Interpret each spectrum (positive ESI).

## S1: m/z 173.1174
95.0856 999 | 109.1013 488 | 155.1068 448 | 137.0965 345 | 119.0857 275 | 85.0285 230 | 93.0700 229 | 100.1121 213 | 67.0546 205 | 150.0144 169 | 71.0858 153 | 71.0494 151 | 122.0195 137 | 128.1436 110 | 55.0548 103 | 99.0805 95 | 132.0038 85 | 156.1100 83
Likely formula C9H16O3 ([M+H]+, ion C9H17O3+). Estimated probability 0.93. It comes off at 3.6 min.
Peak formulas, by exact mass: 155.1068: C9H15O2+ loss of H2O; 137.0965: C9H13O+ loss of 2 H2O; 119.0857: C9H11+ loss of 3 H2O; 109.1013: C8H13+ loss of CH2O2 + H2O; 99.0805: C6H11O+ loss of C3H6O2; 95.0856: C7H11+ loss of C2H6O3; 93.0700: C7H9+ loss of C2H8O3; 85.0285: C4H5O2+ loss of C5H12O; 71.0858: C5H11+; 71.0494: C4H7O+; 67.0546: C5H7+; 55.0548: C4H7+

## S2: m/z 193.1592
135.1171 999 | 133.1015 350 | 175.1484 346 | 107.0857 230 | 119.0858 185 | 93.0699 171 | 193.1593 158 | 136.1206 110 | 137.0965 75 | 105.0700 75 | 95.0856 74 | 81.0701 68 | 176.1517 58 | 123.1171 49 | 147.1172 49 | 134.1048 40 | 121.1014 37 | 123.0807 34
Likely formula C13H20O ([M+H]+, ion C13H21O+). Estimated probability 0.79. It comes off at 3.7 min.
Peak formulas, by exact mass: 193.1593: C13H21O+ precursor; 175.1484: C13H19+ loss of H2O; 147.1172: C11H15+ loss of C2H6O; 137.0965: C9H13O+ loss of C4H8; 135.1171: C10H15+ loss of C3H6O; 133.1015: C10H13+ loss of C3H8O; 123.1171: C9H15+ loss of C4H6O; 119.0858: C9H11+ loss of C4H10O; 107.0857: C8H11+ loss of C5H10O; 105.0700: C8H9+ loss of C5H12O; 95.0856: C7H11+ loss of C6H10O; 93.0699: C7H9+; 81.0701: C6H9+
Chance of each structure for C13H20O [M+H]+: Ionone, CC(=O)C=CC1C(C)=CCCC1(C)C 0.10; 1-(3-methyl-6-prop-1-en-2-ylcyclohex-2-en-1-yl)propan-2-one, C=C(C)C1CCC(C)=CC1CC(C)=O 0.05; pseudoionone, CC(=O)C=CC=C(C)CCC=C(C)C 0.04; none of these 0.81

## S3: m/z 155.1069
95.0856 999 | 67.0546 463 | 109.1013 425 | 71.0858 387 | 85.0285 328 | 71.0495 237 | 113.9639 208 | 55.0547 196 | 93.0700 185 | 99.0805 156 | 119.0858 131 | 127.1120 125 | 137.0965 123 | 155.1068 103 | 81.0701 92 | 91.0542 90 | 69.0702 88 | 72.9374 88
The ion is C9H15O2+. Estimated probability 1.00. Co-elutes with S1, which gives this ion as a fragment: possibly formed in the source. It comes off at 3.6 min.
Peak formulas, by exact mass: 155.1068: C9H15O2+ precursor; 137.0965: C9H13O+ loss of H2O; 127.1120: C8H15O+ loss of CO; 119.0858: C9H11+ loss of 2 H2O; 109.1013: C8H13+ loss of CH2O2; 99.0805: C6H11O+ loss of C3H4O; 95.0856: C7H11+ loss of C2H4O2; 93.0700: C7H9+ loss of C2H6O2; 91.0542: C7H7+ loss of C2H8O2; 85.0285: C4H5O2+ loss of C5H10; 81.0701: C6H9+ loss of C3H6O2; 71.0858: C5H11+ loss of C4H4O2; 71.0495: C4H7O+ loss of C5H8O; 69.0702: C5H9+ loss of C4H6O2; 67.0546: C5H7+ loss of C4H8O2; 55.0547: C4H7+

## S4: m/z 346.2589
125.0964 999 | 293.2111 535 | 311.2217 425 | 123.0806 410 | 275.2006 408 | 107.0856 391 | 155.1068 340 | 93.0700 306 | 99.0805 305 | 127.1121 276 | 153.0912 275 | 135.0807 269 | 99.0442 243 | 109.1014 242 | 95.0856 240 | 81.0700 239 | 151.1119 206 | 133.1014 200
The ion is C18H36NO5+. Estimated probability 0.96. It comes off at 3.6 min.
Peak formulas, by exact mass: 311.2217: C18H31O4+ loss of H2O + NH3; 293.2111: C18H29O3+ loss of 2 H2O + NH3; 275.2006: C18H27O2+ loss of H9NO3; 155.1068: C9H15O2+; 153.0912: C9H13O2+; 151.1119: C10H15O+; 135.0807: C9H11O+; 133.1014: C10H13+; 127.1121: C8H15O+; 125.0964: C8H13O+; 123.0806: C8H11O+; 109.1014: C8H13+; 107.0856: C8H11+; 99.0805: C6H11O+; 99.0442: C5H7O2+; 95.0856: C7H11+; 93.0700: C7H9+; 81.0700: C6H9+

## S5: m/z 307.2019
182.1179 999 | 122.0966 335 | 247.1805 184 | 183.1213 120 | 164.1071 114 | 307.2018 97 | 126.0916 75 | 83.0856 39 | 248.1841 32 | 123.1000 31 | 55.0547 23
Tentative composition C17H27N2O3+. Estimated probability 0.51. It comes off at 3.6 min.
Peak formulas, by exact mass: 307.2018: C17H27N2O3+ precursor; 247.1805: C15H23N2O+ loss of C2H4O2; 182.1179: C10H16NO2+; 164.1071: C10H14NO+; 126.0916: C7H12NO+; 122.0966: C8H12N+
